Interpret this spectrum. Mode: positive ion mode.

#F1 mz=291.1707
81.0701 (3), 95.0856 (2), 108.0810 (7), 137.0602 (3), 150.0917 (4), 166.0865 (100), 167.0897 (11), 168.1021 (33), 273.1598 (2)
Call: Tentative composition C16H23N2O3+. May be an in-source fragment. (p = 0.84). Observed at 4.2 min.
Fragment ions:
108.0810 C7H10N+
150.0917 C9H12NO+
166.0865 C9H12NO2+
168.1021 C9H14NO2+

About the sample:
Organism or sample type: Homo sapiens
MS platform: Q Exactive
Preparation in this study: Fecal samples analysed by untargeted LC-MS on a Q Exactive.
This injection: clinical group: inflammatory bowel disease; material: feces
Title: IBD Stool Samples Metabolomics
Keywords: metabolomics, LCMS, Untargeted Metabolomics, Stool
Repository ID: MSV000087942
